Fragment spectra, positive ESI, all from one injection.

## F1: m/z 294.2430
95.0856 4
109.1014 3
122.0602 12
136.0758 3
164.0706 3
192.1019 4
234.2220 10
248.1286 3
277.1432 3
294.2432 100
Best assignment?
Composition C18H32NO2+; not identified further. Retention 394 s.
Peak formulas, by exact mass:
- 294.2432 C18H32NO2+ precursor
- 234.2220 C16H28N+ loss of C2H4O2
- 136.0758 C8H10NO+ loss of C10H22O
- 122.0602 C7H8NO+ loss of C11H24O
- 109.1014 C8H13+ loss of C10H19NO2
- 95.0856 C7H11+ loss of C11H21NO2

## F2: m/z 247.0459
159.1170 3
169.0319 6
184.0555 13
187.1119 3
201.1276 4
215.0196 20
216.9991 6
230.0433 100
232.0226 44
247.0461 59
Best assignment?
Ion C10H15O3S2+, likely [M+H]+ of C10H14O3S2; structure open. Retention 395 s.
Peak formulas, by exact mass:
- 247.0461 C10H15O3S2+ precursor
- 232.0226 C9H12O3S2+•
- 230.0433 C10H14O2S2+•
- 216.9991 C8H9O3S2+ loss of C2H6
- 215.0196 C9H11O2S2+ loss of CH4O
- 184.0555 C9H12O2S+•
- 169.0319 C8H9O2S+ loss of C2H6OS

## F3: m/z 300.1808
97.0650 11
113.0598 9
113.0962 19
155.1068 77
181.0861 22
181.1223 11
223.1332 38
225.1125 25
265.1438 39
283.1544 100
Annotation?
Ion C15H26NO5+, likely [M+NH4]+ of C15H22O5; structure open. Retention 395 s.
Peak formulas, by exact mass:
- 283.1544 C15H23O5+ loss of NH3
- 265.1438 C15H21O4+ loss of H2O + NH3
- 225.1125 C12H17O4+ loss of C3H9NO
- 223.1332 C13H19O3+ loss of C2H7NO2
- 181.1223 C11H17O2+ loss of C4H9NO3
- 181.0861 C10H13O3+ loss of C5H13NO2
- 155.1068 C9H15O2+ loss of C6H11NO3
- 113.0962 C7H13O+ loss of C8H13NO4
- 113.0598 C6H9O2+ loss of C9H17NO3
- 97.0650 C6H9O+

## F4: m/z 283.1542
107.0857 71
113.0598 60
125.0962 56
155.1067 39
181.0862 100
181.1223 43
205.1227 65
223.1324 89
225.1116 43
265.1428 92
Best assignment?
Composition C15H23O5+; not identified further. Possibly an in-source product of F3. Retention 395 s.
Peak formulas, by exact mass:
- 265.1428 C15H21O4+ loss of H2O
- 225.1116 C12H17O4+ loss of C3H6O
- 223.1324 C13H19O3+ loss of C2H4O2
- 205.1227 C13H17O2+ loss of C2H6O3
- 181.1223 C11H17O2+ loss of C4H6O3
- 181.0862 C10H13O3+ loss of C5H10O2
- 155.1067 C9H15O2+ loss of C6H8O3
- 125.0962 C8H13O+ loss of C7H10O4
- 113.0598 C6H9O2+ loss of C9H14O3
- 107.0857 C8H11+ loss of C7H12O5

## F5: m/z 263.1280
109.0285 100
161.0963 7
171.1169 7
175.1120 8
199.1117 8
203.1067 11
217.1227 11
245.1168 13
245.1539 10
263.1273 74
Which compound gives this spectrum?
Composition C15H19O4+; not identified further. Retention 401 s.
Peak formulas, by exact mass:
- 263.1273 C15H19O4+ precursor
- 245.1168 C15H17O3+ loss of H2O
- 217.1227 C14H17O2+ loss of CH2O2
- 203.1067 C13H15O2+ loss of C2H4O2
- 199.1117 C14H15O+ loss of CH2O2 + H2O
- 175.1120 C12H15O+ loss of C3H4O3
- 171.1169 C13H15+ loss of C2H4O4
- 161.0963 C11H13O+ loss of C4H6O3
- 109.0285 C6H5O2+ loss of C9H14O2

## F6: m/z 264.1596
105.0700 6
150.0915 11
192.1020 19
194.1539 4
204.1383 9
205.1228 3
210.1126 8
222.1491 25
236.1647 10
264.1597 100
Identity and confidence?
Composition C15H22NO3+; not identified further. Retention 405 s.
Peak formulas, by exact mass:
- 264.1597 C15H22NO3+ precursor
- 236.1647 C14H22NO2+ loss of CO
- 222.1491 C13H20NO2+ loss of C2H2O
- 210.1126 C11H16NO3+ loss of C4H6
- 205.1228 C13H17O2+ loss of C2H5NO
- 204.1383 C13H18NO+ loss of C2H4O2
- 194.1539 C12H20NO+ loss of C3H2O2
- 192.1020 C11H14NO2+ loss of C4H8O
- 150.0915 C9H12NO+ loss of C6H10O2
- 105.0700 C8H9+ loss of C7H13NO3

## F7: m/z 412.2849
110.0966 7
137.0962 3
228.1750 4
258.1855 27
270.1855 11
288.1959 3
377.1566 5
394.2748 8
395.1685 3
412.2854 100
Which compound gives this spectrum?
Composition C26H38NO3+; not identified further. Retention 406 s.
Peak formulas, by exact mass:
- 412.2854 C26H38NO3+ precursor
- 394.2748 C26H36NO2+ loss of H2O
- 288.1959 C18H26NO2+ loss of C8H12O
- 270.1855 C18H24NO+ loss of C8H14O2
- 258.1855 C17H24NO+ loss of C9H14O2
- 228.1750 C16H22N+ loss of C10H16O3
- 137.0962 C9H13O+
- 110.0966 C7H12N+

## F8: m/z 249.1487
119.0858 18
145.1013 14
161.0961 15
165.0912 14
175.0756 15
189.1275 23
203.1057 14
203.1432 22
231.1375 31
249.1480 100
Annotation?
Ion C15H21O3+, likely [M+H]+ of C15H20O3; structure open. Class: Prenol lipids. Retention 407 s.
Peak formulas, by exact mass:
- 249.1480 C15H21O3+ precursor
- 231.1375 C15H19O2+ loss of H2O
- 203.1432 C14H19O+ loss of CH2O2
- 189.1275 C13H17O+ loss of C2H4O2
- 175.0756 C11H11O2+ loss of C4H10O
- 165.0912 C10H13O2+ loss of C5H8O
- 161.0961 C11H13O+ loss of C4H8O2
- 145.1013 C11H13+ loss of C4H8O3
- 119.0858 C9H11+ loss of C6H10O3

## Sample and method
Source given for the study: environmental samples
MS platform: Q Exactive
Preparation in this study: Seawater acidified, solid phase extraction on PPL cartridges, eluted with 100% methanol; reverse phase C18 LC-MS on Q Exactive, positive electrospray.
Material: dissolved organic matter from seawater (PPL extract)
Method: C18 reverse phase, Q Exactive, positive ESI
Extract: solid phase extraction (PPL), methanol
Project: Lab ETNP 2017 and 2018
Keywords: DOM, marine metabolomes
